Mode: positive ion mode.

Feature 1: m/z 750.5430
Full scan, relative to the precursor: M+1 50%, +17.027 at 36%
302.7991,100%
184.0728,84% (C5H15NO4P+)
423.7435,60%
506.9868,50%
575.5001,50%
570.3709,48% (C31H55O7P+•)
577.6589,48%
212.9946,47% (C8H6O5P+)
341.7758,46%
319.1454,45%
235.7560,44%
331.9720,43%
330.9413,43%
70.0001,38%
What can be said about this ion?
The ion is best explained as C43H77NO7P+. Elutes at 744 s. Collision energy 30.

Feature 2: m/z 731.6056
184.0731,100% (C5H15NO4P+)
211.1624,23%
387.3443,21%
385.3297,15%
386.3410,15%
384.3246,9%
302.7962,7%
105.0698,7% (C8H9+)
211.1502,6%
590.5187,6%
86.0969,5% (C5H12N+)
Annotation?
The ion is C41H84N2O6P+. Elutes at 739 s. Collision energy 30.

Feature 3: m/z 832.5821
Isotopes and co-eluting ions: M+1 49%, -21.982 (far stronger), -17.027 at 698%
184.0731,100%
146.9817,99% (C2H5NaO4P+)
302.7916,47%
649.5145,43%
86.0968,27% (C5H12N+)
582.4065,14% (C34H58NNaO3P+)
704.5874,13%
198.9163,13%
421.3314,12% (C26H45O4+)
449.8356,12%
468.0420,11%
Best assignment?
The ion is C46H84NNaO8P+. Another ion of the same compound would help confirm this. Elutes at 741 s. Collision energy 30.

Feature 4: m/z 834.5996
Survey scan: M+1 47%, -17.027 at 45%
184.0731,100% (C5H15NO4P+)
302.7978,11%
86.0969,6% (C5H12N+)
89.0600,5%
Identity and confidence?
Level 3: PC 40:6 | C48H84NO8P | [M+H]+. Elutes at 739 s. Collision energy 30.

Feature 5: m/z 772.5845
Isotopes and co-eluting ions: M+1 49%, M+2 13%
184.0730,100% (C5H15NO4P+)
86.0968,4% (C5H12N+)
Which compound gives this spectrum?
Ion C43H83NO8P+, likely [M+H]+ of C43H82NO8P; structure open. Likely class: Glycerophospholipids. Elutes at 745 s. Collision energy 30.

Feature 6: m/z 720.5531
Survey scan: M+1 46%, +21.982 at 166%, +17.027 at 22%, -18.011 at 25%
184.0731,100% (C5H15NO4P+)
302.7825,6%
What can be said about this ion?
phosphatidylcholine; PC 31:0; C39H78NO8P; [M+H]+. Elutes at 742 s. Collision energy 30.

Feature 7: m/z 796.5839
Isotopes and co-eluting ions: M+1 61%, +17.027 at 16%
184.0731,100% (C5H15NO4P+)
86.0967,5% (C5H12N+)
Best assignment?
The ion is C45H83NO8P+. Likely class: Glycerophospholipids. Elutes at 737 s. Collision energy 30.

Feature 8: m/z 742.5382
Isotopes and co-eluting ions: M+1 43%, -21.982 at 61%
184.0730,100% (C5H15NO4P+)
601.5194,39% (C39H69O4+ (C2H8NO4P lost))
302.7975,32%
109.1013,26% (C8H13+)
95.0857,21% (C7H11+)
83.0859,16% (C6H11+)
81.0703,15% (C6H9+)
702.0328,14%
123.1166,13% (C9H15+)
69.0705,12% (C5H9+)
67.0548,12% (C5H7+)
265.2521,11%
159.7975,9%
71.0860,8% (C5H11+)
Which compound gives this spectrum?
The ion is C41H77NO8P+. Elutes at 743 s. Collision energy 30.

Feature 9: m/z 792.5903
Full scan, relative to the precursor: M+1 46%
184.0731,100% (C5H15NO4P+)
302.7994,15%
700.8994,8%
788.8526,7%
61.0140,5%
What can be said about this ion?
Lipid: PC O-38:6 (C46H82NO7P, [M+H]+). Elutes at 743 s. Collision energy 30.

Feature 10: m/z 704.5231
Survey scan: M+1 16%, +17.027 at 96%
184.0731,100% (C5H15NO4P+)
302.7919,25%
185.0766,9%
695.7632,7%
430.8564,7%
95.0856,6% (C7H11+)
318.0494,6%
270.1231,5%
56.0226,5%
53.9833,5%
Which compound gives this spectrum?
PC 30:1, C38H74NO8P, [M+H]+; phosphatidylcholine by its class-specific fragments. Elutes at 741 s. Collision energy 30.

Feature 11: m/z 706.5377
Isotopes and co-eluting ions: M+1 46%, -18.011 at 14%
184.0731,100% (C5H15NO4P+)
302.7873,9%
86.0967,4% (C5H12N+)
Best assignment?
Fragments are those of a phosphatidylcholine. Mass fits PC 30:0, C38H76NO8P, as [M+H]+. Elutes at 741 s. Collision energy 30.

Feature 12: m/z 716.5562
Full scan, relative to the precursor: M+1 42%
184.0732,100% (C5H15NO4P+)
89.0600,17%
302.8028,17%
302.7822,14%
703.1489,11%
386.3421,9% (C26H44NO+)
617.2023,8%
294.1378,7%
401.3496,7%
133.0856,7%
151.9863,7%
241.7423,6%
116.9767,6%
Annotation?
Lipid: PC O-32:2 (C40H78NO7P, [M+H]+). Elutes at 743 s. Collision energy 30.

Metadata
Instrument: Thermo Q Exactive HF-X Orbitrap
Run details: method: data-dependent MS2, positive mode; run type: pooled QC; material: Hep3B Cells; chromatography: Reversed phase; Thermo Accucore C30 (150 x 2.1mm,2.6um)
Dataset: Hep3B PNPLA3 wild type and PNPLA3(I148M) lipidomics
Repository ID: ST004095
